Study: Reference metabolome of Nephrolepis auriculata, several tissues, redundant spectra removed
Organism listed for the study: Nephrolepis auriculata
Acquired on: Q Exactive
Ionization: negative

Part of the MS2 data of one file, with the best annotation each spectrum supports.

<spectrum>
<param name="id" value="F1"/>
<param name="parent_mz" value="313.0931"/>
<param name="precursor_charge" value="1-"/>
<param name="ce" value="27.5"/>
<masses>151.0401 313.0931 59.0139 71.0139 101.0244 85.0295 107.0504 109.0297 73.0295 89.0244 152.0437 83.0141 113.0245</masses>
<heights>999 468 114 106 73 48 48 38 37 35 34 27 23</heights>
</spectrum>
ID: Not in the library, but it fragments like 2-(hydroxymethyl)-6-(3-hydroxy-5-methylphenoxy)oxane-3,4,5-triol (Cc1cc(O)cc(OC2OC(CO)C(O)C(O)C2O)c1) offset by +27.9949 = +CO. 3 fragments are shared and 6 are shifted. So [M-H]- of C14H18O8. The formula is firmer than the structure.
Peaks: m/z 59.0139 C2H3O2-; m/z 71.0139 C3H3O2-; m/z 73.0295 C3H5O2-; m/z 83.0141 C4H3O2-; m/z 85.0295 C4H5O2-; m/z 101.0244 C4H5O3-; m/z 107.0504 C7H7O-; m/z 109.0297 C6H5O2-; m/z 113.0245 C5H5O3-; m/z 151.0401 C8H7O3- (C6H10O5 lost); m/z 313.0931 C14H17O8- (precursor)

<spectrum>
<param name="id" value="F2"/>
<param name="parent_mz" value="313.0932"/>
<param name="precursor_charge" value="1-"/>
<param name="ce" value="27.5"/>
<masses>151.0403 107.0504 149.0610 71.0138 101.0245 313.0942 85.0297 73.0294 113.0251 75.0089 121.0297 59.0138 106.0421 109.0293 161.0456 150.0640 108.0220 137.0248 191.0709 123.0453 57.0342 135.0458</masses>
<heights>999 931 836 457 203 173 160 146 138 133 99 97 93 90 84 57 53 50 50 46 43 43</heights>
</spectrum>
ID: C14H17O8-; most likely C14H18O8 as [M-H]-. No structure assigned. Class: Organooxygen compounds.
Peaks: m/z 57.0342 C3H5O-; m/z 59.0138 C2H3O2-; m/z 71.0138 C3H3O2-; m/z 73.0294 C3H5O2-; m/z 75.0089 C2H3O3-; m/z 85.0297 C4H5O2-; m/z 101.0245 C4H5O3-; m/z 107.0504 C7H7O-; m/z 109.0293 C6H5O2-; m/z 113.0251 C5H5O3-; m/z 121.0297 C7H5O2- (C7H12O6 lost); m/z 123.0453 C7H7O2- (C7H10O6 lost); m/z 135.0458 C8H7O2- (C6H10O6 lost); m/z 137.0248 C7H5O3- (C7H12O5 lost); m/z 149.0610 C9H9O2- (C5H8O6 lost); m/z 151.0403 C8H7O3- (C6H10O5 lost); m/z 161.0456 C6H9O5- (C8H8O3 lost); m/z 313.0942 C14H17O8- (precursor)

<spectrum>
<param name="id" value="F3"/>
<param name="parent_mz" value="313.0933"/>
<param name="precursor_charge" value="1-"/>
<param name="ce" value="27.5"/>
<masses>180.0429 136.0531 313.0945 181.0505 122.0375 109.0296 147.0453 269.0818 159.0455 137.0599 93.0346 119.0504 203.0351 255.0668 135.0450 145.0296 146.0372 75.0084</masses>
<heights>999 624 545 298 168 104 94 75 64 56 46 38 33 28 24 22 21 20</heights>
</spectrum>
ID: C14H17O8-; most likely C14H18O8 as [M-H]-. No structure assigned.
Peaks: m/z 93.0346 C6H5O-; m/z 109.0296 C6H5O2-; m/z 122.0375 C7H6O2-•; m/z 136.0531 C8H8O2-•; m/z 147.0453 C9H7O2- (C5H10O6 lost); m/z 159.0455 C10H7O2- (C4H10O6 lost); m/z 180.0429 C9H8O4-•; m/z 181.0505 C9H9O4- (C5H8O4 lost); m/z 313.0945 C14H17O8- (precursor)

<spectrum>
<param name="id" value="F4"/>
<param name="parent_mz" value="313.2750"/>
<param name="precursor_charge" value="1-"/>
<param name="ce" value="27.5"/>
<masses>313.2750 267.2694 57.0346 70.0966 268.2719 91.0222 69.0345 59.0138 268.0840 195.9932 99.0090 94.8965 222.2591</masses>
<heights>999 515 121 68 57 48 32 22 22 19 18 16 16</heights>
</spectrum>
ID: The ion is C19H37O3-.
Peaks: m/z 57.0346 C3H5O-; m/z 59.0138 C2H3O2-; m/z 69.0345 C4H5O-; m/z 267.2694 C18H35O- (CH2O2 lost); m/z 313.2750 C19H37O3- (precursor)

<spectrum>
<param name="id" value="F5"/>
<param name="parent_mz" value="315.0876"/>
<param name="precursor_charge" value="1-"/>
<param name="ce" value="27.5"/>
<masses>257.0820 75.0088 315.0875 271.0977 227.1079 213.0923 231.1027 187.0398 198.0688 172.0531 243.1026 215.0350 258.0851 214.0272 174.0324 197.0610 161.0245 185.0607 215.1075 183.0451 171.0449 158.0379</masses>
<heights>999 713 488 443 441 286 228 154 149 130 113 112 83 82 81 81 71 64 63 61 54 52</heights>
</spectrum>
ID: C17H15O6-; most likely C17H16O6 as [M-H]-. No structure assigned.
Peaks: m/z 75.0088 C2H3O3-; m/z 161.0245 C9H5O3- (C8H10O3 lost); m/z 171.0449 C11H7O2- (C6H8O4 lost); m/z 172.0531 C11H8O2-•; m/z 183.0451 C12H7O2- (C5H8O4 lost); m/z 185.0607 C12H9O2- (C5H6O4 lost); m/z 187.0398 C11H7O3- (C6H8O3 lost); m/z 197.0610 C13H9O2- (C4H6O4 lost); m/z 198.0688 C13H10O2-•; m/z 213.0923 C14H13O2- (C3H2O4 lost); m/z 215.0350 C12H7O4- (C5H8O2 lost); m/z 215.1075 C14H15O2- (C3O4 lost); m/z 227.1079 C15H15O2- (C2O4 lost); m/z 231.1027 C14H15O3- (C3O3 lost); m/z 243.1026 C15H15O3- (C2O3 lost); m/z 257.0820 C15H13O4- (C2H2O2 lost); m/z 271.0977 C16H15O4- (CO2 lost); m/z 315.0875 C17H15O6- (precursor)

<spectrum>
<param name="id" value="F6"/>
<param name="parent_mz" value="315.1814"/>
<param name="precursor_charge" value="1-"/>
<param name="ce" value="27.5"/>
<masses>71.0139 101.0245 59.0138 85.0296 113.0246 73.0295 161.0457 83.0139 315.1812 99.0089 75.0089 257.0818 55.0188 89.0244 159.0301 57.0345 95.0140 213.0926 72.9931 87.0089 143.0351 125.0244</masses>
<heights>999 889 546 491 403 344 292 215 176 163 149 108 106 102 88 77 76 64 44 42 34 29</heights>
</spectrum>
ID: C16H27O6-; most likely C16H28O6 as [M-H]-. No structure assigned. Class: Prenol lipids.
Peaks: m/z 55.0188 C3H3O-; m/z 57.0345 C3H5O-; m/z 59.0138 C2H3O2-; m/z 71.0139 C3H3O2-; m/z 72.9931 C2HO3-; m/z 73.0295 C3H5O2-; m/z 75.0089 C2H3O3-; m/z 83.0139 C4H3O2-; m/z 85.0296 C4H5O2-; m/z 87.0089 C3H3O3-; m/z 89.0244 C3H5O3-; m/z 95.0140 C5H3O2-; m/z 99.0089 C4H3O3-; m/z 101.0245 C4H5O3-; m/z 113.0246 C5H5O3-; m/z 159.0301 C6H7O5- (C10H20O lost); m/z 161.0457 C6H9O5- (C10H18O lost); m/z 213.0926 C14H13O2- (C2H14O4 lost); m/z 315.1812 C16H27O6- (precursor)
Candidates for C16H28O6 [M-H]-, with the chance of each: CC1=CCC(C(C)(C)OC2OC(CO)C(O)C(O)C2O)CC1, p=0.05; CC1(C)C2CCC1(C)C(OC1OC(CO)C(O)C(O)C1O)C2, p=0.04; Perilloside C, C=C(C)C1CCC(COC2OC(CO)C(O)C(O)C2O)CC1, p=0.04; Geranyl beta-D-glucopyranoside, CC(C)=CCCC(C)=CCOC1OC(CO)C(O)C(O)C1O, p=0.04; other, p=0.83

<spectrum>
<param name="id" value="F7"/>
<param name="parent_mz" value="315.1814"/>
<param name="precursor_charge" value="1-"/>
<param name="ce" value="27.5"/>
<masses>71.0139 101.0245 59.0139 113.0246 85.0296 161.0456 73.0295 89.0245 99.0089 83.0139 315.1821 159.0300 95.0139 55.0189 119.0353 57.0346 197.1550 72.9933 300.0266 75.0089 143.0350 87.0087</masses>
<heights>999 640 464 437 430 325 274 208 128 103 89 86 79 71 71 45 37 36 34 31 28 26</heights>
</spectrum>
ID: C16H27O6-; most likely C16H28O6 as [M-H]-. No structure assigned. Class: Prenol lipids.
Peaks: m/z 55.0189 C3H3O-; m/z 57.0346 C3H5O-; m/z 59.0139 C2H3O2-; m/z 71.0139 C3H3O2-; m/z 73.0295 C3H5O2-; m/z 83.0139 C4H3O2-; m/z 85.0296 C4H5O2-; m/z 89.0245 C3H5O3-; m/z 95.0139 C5H3O2-; m/z 99.0089 C4H3O3-; m/z 101.0245 C4H5O3-; m/z 113.0246 C5H5O3-; m/z 119.0353 C4H7O4- (C12H20O2 lost); m/z 159.0300 C6H7O5- (C10H20O lost); m/z 161.0456 C6H9O5- (C10H18O lost); m/z 315.1821 C16H27O6- (precursor)
Candidates for C16H28O6 [M-H]-, with the chance of each: CC1=CCC(C(C)(C)OC2OC(CO)C(O)C(O)C2O)CC1, p=0.05; CC1(C)C2CCC1(C)C(OC1OC(CO)C(O)C(O)C1O)C2, p=0.04; Perilloside C, C=C(C)C1CCC(COC2OC(CO)C(O)C(O)C2O)CC1, p=0.04; Geranyl beta-D-glucopyranoside, CC(C)=CCCC(C)=CCOC1OC(CO)C(O)C(O)C1O, p=0.04; other, p=0.83

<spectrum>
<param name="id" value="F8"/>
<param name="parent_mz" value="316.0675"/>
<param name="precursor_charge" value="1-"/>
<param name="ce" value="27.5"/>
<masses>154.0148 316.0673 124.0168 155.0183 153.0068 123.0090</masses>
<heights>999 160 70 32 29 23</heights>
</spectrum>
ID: C12H14NO9-; most likely C12H15NO9 as [M-H]-. No structure assigned. Class: Organooxygen compounds.
Peaks: m/z 154.0148 C6H4NO4- (C6H10O5 lost); m/z 316.0673 C12H14NO9- (precursor)
Candidates for C12H15NO9 [M-H]-, with the chance of each: O=[N+]([O-])c1ccc(O)c(OC2OC(CO)C(O)C(O)C2O)c1 (in silico), p=0.07; O=[N+]([O-])c1ccc(OC2OC(CO)C(O)C(O)C2O)c(O)c1 (in silico), p=0.06; other, p=0.87

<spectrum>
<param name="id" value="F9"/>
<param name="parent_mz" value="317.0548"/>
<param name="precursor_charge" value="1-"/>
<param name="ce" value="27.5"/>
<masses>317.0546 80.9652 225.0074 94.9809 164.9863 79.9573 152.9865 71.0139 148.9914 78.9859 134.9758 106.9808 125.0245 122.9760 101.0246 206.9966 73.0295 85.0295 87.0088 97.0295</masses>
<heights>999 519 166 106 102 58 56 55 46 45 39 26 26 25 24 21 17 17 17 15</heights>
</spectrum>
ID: C9H17O10S-; most likely C9H18O10S as [M-H]-. No structure assigned.
Peaks: m/z 71.0139 C3H3O2-; m/z 78.9859 CH3O2S-; m/z 80.9652 HO3S-; m/z 94.9809 CH3O3S-; m/z 101.0246 C4H5O3-; m/z 106.9808 C2H3O3S-; m/z 122.9760 C2H3O4S- (C7H14O6 lost); m/z 125.0245 C6H5O3- (C3H12O7S lost); m/z 134.9758 C3H3O4S- (C6H14O6 lost); m/z 148.9914 C4H5O4S- (C5H12O6 lost); m/z 152.9865 C3H5O5S- (C6H12O5 lost); m/z 164.9863 C4H5O5S- (C5H12O5 lost); m/z 206.9966 C6H7O6S- (C3H10O4 lost); m/z 225.0074 C6H9O7S- (C3H8O3 lost); m/z 317.0546 C9H17O10S- (precursor)
Candidates for C9H18O10S [M-H]-, with the chance of each: O=S(=O)(O)CC1OC(OCC(O)CO)C(O)C(O)C1O, p=0.44; O=S(=O)(O)CC1OC(OC(CO)CO)C(O)C(O)C1O, p=0.19; other, p=0.37

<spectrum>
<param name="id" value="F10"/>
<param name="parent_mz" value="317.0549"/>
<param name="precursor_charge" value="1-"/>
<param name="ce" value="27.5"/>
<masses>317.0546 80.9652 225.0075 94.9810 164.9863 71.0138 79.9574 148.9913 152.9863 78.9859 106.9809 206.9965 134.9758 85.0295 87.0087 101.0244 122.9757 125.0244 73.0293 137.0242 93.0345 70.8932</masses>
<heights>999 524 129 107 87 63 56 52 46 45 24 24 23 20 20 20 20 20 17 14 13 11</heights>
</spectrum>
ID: C9H17O10S-; most likely C9H18O10S as [M-H]-. No structure assigned.
Peaks: m/z 71.0138 C3H3O2-; m/z 78.9859 CH3O2S-; m/z 80.9652 HO3S-; m/z 94.9810 CH3O3S-; m/z 106.9809 C2H3O3S-; m/z 134.9758 C3H3O4S- (C6H14O6 lost); m/z 148.9913 C4H5O4S- (C5H12O6 lost); m/z 152.9863 C3H5O5S- (C6H12O5 lost); m/z 164.9863 C4H5O5S- (C5H12O5 lost); m/z 225.0075 C6H9O7S- (C3H8O3 lost); m/z 317.0546 C9H17O10S- (precursor)
Candidates for C9H18O10S [M-H]-, with the chance of each: O=S(=O)(O)CC1OC(OCC(O)CO)C(O)C(O)C1O, p=0.44; O=S(=O)(O)CC1OC(OC(CO)CO)C(O)C(O)C1O, p=0.19; other, p=0.37

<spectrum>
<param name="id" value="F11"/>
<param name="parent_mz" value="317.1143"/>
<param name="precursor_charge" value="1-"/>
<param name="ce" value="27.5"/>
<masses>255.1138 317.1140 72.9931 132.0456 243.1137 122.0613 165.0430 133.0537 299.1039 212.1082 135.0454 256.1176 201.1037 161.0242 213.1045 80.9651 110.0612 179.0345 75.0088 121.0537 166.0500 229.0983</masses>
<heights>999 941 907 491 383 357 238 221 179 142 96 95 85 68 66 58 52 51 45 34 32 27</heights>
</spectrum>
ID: The ion is C16H17N2O5-.
Peaks: m/z 72.9931 C2HO3-; m/z 75.0088 C2H3O3-; m/z 110.0612 C6H8NO-; m/z 122.0613 C7H8NO- (C9H9NO4 lost); m/z 132.0456 C8H6NO- (C8H11NO4 lost); m/z 133.0537 C8H7NO-•; m/z 135.0454 C8H7O2- (C8H10N2O3 lost); m/z 161.0242 C9H5O3- (C7H12N2O2 lost); m/z 165.0430 C8H7NO3-•; m/z 179.0345 C9H7O4- (C7H10N2O lost); m/z 201.1037 C12H13N2O- (C4H4O4 lost); m/z 212.1082 C14H14NO- (C2H3NO4 lost); m/z 213.1045 C13H13N2O- (C3H4O4 lost); m/z 243.1137 C14H15N2O2- (C2H2O3 lost); m/z 255.1138 C15H15N2O2- (CH2O3 lost); m/z 299.1039 C16H15N2O4- (H2O lost); m/z 317.1140 C16H17N2O5- (precursor)

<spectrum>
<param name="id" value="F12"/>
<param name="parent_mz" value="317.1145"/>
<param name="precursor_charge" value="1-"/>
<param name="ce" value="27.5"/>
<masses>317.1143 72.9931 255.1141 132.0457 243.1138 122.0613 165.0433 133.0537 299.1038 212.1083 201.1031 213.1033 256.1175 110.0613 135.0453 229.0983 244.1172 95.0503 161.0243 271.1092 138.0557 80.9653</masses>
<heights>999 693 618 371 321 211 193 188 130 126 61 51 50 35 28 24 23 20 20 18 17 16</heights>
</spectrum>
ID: The ion is C16H17N2O5-.
Peaks: m/z 72.9931 C2HO3-; m/z 110.0613 C6H8NO-; m/z 122.0613 C7H8NO- (C9H9NO4 lost); m/z 132.0457 C8H6NO- (C8H11NO4 lost); m/z 133.0537 C8H7NO-•; m/z 135.0453 C8H7O2- (C8H10N2O3 lost); m/z 165.0433 C8H7NO3-•; m/z 201.1031 C12H13N2O- (C4H4O4 lost); m/z 212.1083 C14H14NO- (C2H3NO4 lost); m/z 213.1033 C13H13N2O- (C3H4O4 lost); m/z 243.1138 C14H15N2O2- (C2H2O3 lost); m/z 255.1141 C15H15N2O2- (CH2O3 lost); m/z 299.1038 C16H15N2O4- (H2O lost); m/z 317.1143 C16H17N2O5- (precursor)

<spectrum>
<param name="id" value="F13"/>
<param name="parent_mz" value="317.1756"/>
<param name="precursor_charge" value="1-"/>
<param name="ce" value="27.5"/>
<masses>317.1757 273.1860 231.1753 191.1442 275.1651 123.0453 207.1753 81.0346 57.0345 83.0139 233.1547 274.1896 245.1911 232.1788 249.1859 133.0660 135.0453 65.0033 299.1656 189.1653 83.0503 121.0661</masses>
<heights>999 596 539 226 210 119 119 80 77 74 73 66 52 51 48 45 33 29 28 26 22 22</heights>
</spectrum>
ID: C19H25O4-; most likely C19H26O4 as [M-H]-. No structure assigned.
Peaks: m/z 57.0345 C3H5O-; m/z 65.0033 C4HO-; m/z 81.0346 C5H5O-; m/z 83.0139 C4H3O2-; m/z 123.0453 C7H7O2- (C12H18O2 lost); m/z 133.0660 C9H9O- (C10H16O3 lost); m/z 135.0453 C8H7O2- (C11H18O2 lost); m/z 189.1653 C14H21- (C5H4O4 lost); m/z 191.1442 C13H19O- (C6H6O3 lost); m/z 231.1753 C16H23O- (C3H2O3 lost); m/z 233.1547 C15H21O2- (C4H4O2 lost); m/z 245.1911 C17H25O- (C2O3 lost); m/z 273.1860 C18H25O2- (CO2 lost); m/z 275.1651 C17H23O3- (C2H2O lost); m/z 299.1656 C19H23O3- (H2O lost); m/z 317.1757 C19H25O4- (precursor)

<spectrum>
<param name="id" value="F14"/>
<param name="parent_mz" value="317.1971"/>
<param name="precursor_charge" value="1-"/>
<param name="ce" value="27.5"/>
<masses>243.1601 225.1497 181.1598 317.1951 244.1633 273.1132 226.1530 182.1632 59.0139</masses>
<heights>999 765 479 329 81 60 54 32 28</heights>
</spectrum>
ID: The ion is C16H29O6-.
Peaks: m/z 181.1598 C12H21O- (C4H8O5 lost); m/z 225.1497 C13H21O3- (C3H8O3 lost); m/z 243.1601 C13H23O4- (C3H6O2 lost); m/z 317.1951 C16H29O6- (precursor)

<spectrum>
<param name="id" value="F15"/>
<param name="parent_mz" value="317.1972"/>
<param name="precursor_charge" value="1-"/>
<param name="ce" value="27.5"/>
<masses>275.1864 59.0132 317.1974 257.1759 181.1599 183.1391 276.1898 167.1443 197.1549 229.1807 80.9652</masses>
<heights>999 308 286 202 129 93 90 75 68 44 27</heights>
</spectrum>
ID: The ion is C16H29O6-.
Peaks: m/z 59.0132 C2H3O2-; m/z 167.1443 C11H19O- (C5H10O5 lost); m/z 181.1599 C12H21O- (C4H8O5 lost); m/z 183.1391 C11H19O2- (C5H10O4 lost); m/z 197.1549 C12H21O2- (C4H8O4 lost); m/z 229.1807 C13H25O3- (C3H4O3 lost); m/z 257.1759 C14H25O4- (C2H4O2 lost); m/z 275.1864 C14H27O5- (C2H2O lost); m/z 317.1974 C16H29O6- (precursor)

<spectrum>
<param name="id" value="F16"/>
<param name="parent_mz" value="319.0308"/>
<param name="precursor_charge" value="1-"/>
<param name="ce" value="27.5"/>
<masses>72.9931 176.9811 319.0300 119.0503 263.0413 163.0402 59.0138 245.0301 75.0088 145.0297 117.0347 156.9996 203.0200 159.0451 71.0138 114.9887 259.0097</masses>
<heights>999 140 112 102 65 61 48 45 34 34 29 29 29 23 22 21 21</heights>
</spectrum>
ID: Tentative composition C11H11O11-.
Peaks: m/z 59.0138 C2H3O2-; m/z 72.9931 C2HO3-; m/z 119.0503 C8H7O- (C3H4O10 lost); m/z 163.0402 C9H7O3- (C2H4O8 lost); m/z 245.0301 C9H9O8- (C2H2O3 lost); m/z 263.0413 C9H11O9- (C2O2 lost); m/z 319.0300 C11H11O11- (precursor)

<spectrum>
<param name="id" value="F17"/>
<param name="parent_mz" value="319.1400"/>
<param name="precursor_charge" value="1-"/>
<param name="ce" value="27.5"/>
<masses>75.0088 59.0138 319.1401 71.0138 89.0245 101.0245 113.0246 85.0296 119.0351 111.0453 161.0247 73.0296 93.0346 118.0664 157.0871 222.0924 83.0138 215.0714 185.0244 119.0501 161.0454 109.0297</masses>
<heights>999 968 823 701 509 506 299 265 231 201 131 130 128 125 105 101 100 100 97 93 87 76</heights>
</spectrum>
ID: The ion is C14H23O8-.
Peaks: m/z 59.0138 C2H3O2-; m/z 71.0138 C3H3O2-; m/z 73.0296 C3H5O2-; m/z 75.0088 C2H3O3-; m/z 83.0138 C4H3O2-; m/z 85.0296 C4H5O2-; m/z 89.0245 C3H5O3-; m/z 93.0346 C6H5O-; m/z 101.0245 C4H5O3-; m/z 109.0297 C6H5O2-; m/z 111.0453 C6H7O2-; m/z 113.0246 C5H5O3-; m/z 119.0351 C4H7O4-; m/z 119.0501 C8H7O-; m/z 157.0871 C8H13O3- (C6H10O5 lost); m/z 161.0247 C9H5O3- (C5H18O5 lost); m/z 161.0454 C6H9O5- (C8H14O3 lost); m/z 215.0714 C13H11O3- (CH12O5 lost); m/z 319.1401 C14H23O8- (precursor)

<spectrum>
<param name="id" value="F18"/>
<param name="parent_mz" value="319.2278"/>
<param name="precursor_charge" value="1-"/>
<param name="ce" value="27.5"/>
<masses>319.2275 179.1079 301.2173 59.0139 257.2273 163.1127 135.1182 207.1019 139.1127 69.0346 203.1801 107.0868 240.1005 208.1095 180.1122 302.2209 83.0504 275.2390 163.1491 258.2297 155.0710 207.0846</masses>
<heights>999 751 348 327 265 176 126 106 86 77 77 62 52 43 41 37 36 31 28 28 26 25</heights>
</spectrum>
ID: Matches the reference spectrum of FA 20:4;O: C20H32O3, ion [M-H]-. (fatty acid).
Peaks: m/z 59.0139 C2H3O2-; m/z 69.0346 C4H5O-; m/z 107.0868 C8H11-; m/z 135.1182 C10H15- (C10H16O3 lost); m/z 139.1127 C9H15O- (C11H16O2 lost); m/z 163.1127 C11H15O- (C9H16O2 lost); m/z 163.1491 C12H19- (C8H12O3 lost); m/z 179.1079 C11H15O2- (C9H16O lost); m/z 257.2273 C19H29- (CH2O3 lost); m/z 275.2390 C19H31O- (CO2 lost); m/z 301.2173 C20H29O2- (H2O lost); m/z 319.2275 C20H31O3- (precursor)

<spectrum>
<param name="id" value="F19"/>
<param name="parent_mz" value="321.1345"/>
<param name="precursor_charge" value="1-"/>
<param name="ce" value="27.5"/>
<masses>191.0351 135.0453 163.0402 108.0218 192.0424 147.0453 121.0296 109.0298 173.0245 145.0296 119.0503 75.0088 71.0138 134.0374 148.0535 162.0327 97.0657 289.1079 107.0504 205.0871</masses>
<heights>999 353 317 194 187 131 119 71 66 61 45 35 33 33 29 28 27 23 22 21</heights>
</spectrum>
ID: C17H21O6-; most likely C17H22O6 as [M-H]-. No structure assigned.
Peaks: m/z 108.0218 C6H4O2-•; m/z 109.0298 C6H5O2-; m/z 119.0503 C8H7O-; m/z 121.0296 C7H5O2-; m/z 135.0453 C8H7O2- (C9H14O4 lost); m/z 145.0296 C9H5O2- (C8H16O4 lost); m/z 147.0453 C9H7O2- (C8H14O4 lost); m/z 163.0402 C9H7O3- (C8H14O3 lost); m/z 191.0351 C10H7O4- (C7H14O2 lost); m/z 192.0424 C10H8O4-•

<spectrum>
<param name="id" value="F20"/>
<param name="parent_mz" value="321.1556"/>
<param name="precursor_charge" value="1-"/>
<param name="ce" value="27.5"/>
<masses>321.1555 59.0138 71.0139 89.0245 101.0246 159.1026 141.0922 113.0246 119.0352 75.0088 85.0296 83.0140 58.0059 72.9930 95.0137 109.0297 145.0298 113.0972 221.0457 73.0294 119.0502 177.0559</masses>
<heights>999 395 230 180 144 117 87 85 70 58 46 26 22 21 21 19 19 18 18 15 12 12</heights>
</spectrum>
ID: C14H25O8-; most likely C14H26O8 as [M-H]-. No structure assigned.
Peaks: m/z 59.0138 C2H3O2-; m/z 71.0139 C3H3O2-; m/z 72.9930 C2HO3-; m/z 75.0088 C2H3O3-; m/z 83.0140 C4H3O2-; m/z 85.0296 C4H5O2-; m/z 89.0245 C3H5O3-; m/z 95.0137 C5H3O2-; m/z 101.0246 C4H5O3-; m/z 109.0297 C6H5O2-; m/z 113.0246 C5H5O3-; m/z 113.0972 C7H13O-; m/z 119.0352 C4H7O4-; m/z 141.0922 C8H13O2- (C6H12O6 lost); m/z 145.0298 C9H5O2- (C5H20O6 lost); m/z 159.1026 C8H15O3- (C6H10O5 lost); m/z 321.1555 C14H25O8- (precursor)

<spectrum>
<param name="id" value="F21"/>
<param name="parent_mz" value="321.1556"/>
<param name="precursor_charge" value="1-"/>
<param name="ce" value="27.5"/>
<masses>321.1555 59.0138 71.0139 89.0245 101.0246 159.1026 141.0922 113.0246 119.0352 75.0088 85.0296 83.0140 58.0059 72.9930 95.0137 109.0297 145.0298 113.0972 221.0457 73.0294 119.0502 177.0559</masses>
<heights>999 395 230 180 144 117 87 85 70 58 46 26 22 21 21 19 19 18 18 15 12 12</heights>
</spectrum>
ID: C14H25O8-; most likely C14H26O8 as [M-H]-. No structure assigned.
Peaks: m/z 59.0138 C2H3O2-; m/z 71.0139 C3H3O2-; m/z 72.9930 C2HO3-; m/z 75.0088 C2H3O3-; m/z 83.0140 C4H3O2-; m/z 85.0296 C4H5O2-; m/z 89.0245 C3H5O3-; m/z 95.0137 C5H3O2-; m/z 101.0246 C4H5O3-; m/z 109.0297 C6H5O2-; m/z 113.0246 C5H5O3-; m/z 113.0972 C7H13O-; m/z 119.0352 C4H7O4-; m/z 141.0922 C8H13O2- (C6H12O6 lost); m/z 145.0298 C9H5O2- (C5H20O6 lost); m/z 159.1026 C8H15O3- (C6H10O5 lost); m/z 321.1555 C14H25O8- (precursor)

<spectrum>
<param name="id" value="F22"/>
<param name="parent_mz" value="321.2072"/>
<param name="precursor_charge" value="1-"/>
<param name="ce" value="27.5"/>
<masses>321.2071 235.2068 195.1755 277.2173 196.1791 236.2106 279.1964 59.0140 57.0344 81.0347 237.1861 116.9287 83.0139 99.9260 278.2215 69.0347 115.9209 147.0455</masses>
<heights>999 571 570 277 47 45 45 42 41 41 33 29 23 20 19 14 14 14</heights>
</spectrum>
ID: C19H29O4-; most likely C19H30O4 as [M-H]-. No structure assigned.
Peaks: m/z 57.0344 C3H5O-; m/z 59.0140 C2H3O2-; m/z 81.0347 C5H5O-; m/z 83.0139 C4H3O2-; m/z 195.1755 C13H23O- (C6H6O3 lost); m/z 235.2068 C16H27O- (C3H2O3 lost); m/z 237.1861 C15H25O2- (C4H4O2 lost); m/z 277.2173 C18H29O2- (CO2 lost); m/z 279.1964 C17H27O3- (C2H2O lost); m/z 321.2071 C19H29O4- (precursor)
Candidates for C19H30O4 [M-H]-, with the chance of each: 1-(2,4,6-trihydroxy-3-undecylphenyl)ethanone, CCCCCCCCCCCc1c(O)cc(O)c(C(C)=O)c1O, p=0.26; CCCCCCCCCCCCC(=O)Cc1cc(O)cc(=O)o1 (in silico), p=0.07; CCCCCCCCCCC1CC(O)Oc2cc(C)oc(=O)c21, p=0.05; CC(C)CCCCCCCCCC(=O)Cc1cc(O)cc(=O)o1 (in silico), p=0.03; other, p=0.59

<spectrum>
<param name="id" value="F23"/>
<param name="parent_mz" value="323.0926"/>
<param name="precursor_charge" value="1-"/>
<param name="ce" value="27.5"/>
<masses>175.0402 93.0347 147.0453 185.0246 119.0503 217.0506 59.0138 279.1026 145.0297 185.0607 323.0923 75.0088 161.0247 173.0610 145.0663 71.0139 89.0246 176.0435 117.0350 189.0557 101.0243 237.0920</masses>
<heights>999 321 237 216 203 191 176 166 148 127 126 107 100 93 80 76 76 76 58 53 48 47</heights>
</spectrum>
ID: The ion is C19H15O5-.
Peaks: m/z 59.0138 C2H3O2-; m/z 71.0139 C3H3O2-; m/z 75.0088 C2H3O3-; m/z 89.0246 C3H5O3-; m/z 93.0347 C6H5O-; m/z 101.0243 C4H5O3-; m/z 117.0350 C8H5O-; m/z 119.0503 C8H7O-; m/z 145.0297 C9H5O2- (C10H10O3 lost); m/z 145.0663 C10H9O- (C9H6O4 lost); m/z 147.0453 C9H7O2- (C10H8O3 lost); m/z 161.0247 C9H5O3- (C10H10O2 lost); m/z 173.0610 C11H9O2- (C8H6O3 lost); m/z 175.0402 C10H7O3- (C9H8O2 lost); m/z 185.0607 C12H9O2- (C7H6O3 lost); m/z 189.0557 C11H9O3- (C8H6O2 lost); m/z 217.0506 C12H9O4- (C7H6O lost); m/z 237.0920 C16H13O2- (C3H2O3 lost); m/z 279.1026 C18H15O3- (CO2 lost); m/z 323.0923 C19H15O5- (precursor)

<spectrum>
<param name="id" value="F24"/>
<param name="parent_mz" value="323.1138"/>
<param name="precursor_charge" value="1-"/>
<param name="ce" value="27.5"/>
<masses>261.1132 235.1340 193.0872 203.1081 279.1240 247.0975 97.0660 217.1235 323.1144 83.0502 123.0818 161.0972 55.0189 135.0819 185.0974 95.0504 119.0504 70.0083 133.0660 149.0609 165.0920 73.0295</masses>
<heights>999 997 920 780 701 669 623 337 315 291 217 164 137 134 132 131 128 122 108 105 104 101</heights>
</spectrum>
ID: C16H19O7-; most likely C16H20O7 as [M-H]-. No structure assigned.
Peaks: m/z 55.0189 C3H3O-; m/z 73.0295 C3H5O2-; m/z 83.0502 C5H7O-; m/z 95.0504 C6H7O-; m/z 97.0660 C6H9O-; m/z 119.0504 C8H7O-; m/z 123.0818 C8H11O-; m/z 133.0660 C9H9O- (C7H10O6 lost); m/z 135.0819 C9H11O- (C7H8O6 lost); m/z 149.0609 C9H9O2- (C7H10O5 lost); m/z 161.0972 C11H13O- (C5H6O6 lost); m/z 165.0920 C10H13O2- (C6H6O5 lost); m/z 185.0974 C13H13O- (C3H6O6 lost); m/z 193.0872 C11H13O3- (C5H6O4 lost); m/z 203.1081 C13H15O2- (C3H4O5 lost); m/z 217.1235 C14H17O2- (C2H2O5 lost); m/z 235.1340 C14H19O3- (C2O4 lost); m/z 247.0975 C14H15O4- (C2H4O3 lost); m/z 261.1132 C15H17O4- (CH2O3 lost); m/z 279.1240 C15H19O5- (CO2 lost); m/z 323.1144 C16H19O7- (precursor)

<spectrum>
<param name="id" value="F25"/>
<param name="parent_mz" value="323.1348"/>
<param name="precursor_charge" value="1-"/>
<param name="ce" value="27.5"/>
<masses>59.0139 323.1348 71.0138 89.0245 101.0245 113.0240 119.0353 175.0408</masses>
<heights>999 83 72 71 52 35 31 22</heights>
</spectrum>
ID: The ion is C13H23O9-.
Peaks: m/z 59.0139 C2H3O2-; m/z 71.0138 C3H3O2-; m/z 89.0245 C3H5O3-; m/z 101.0245 C4H5O3-; m/z 323.1348 C13H23O9- (precursor)
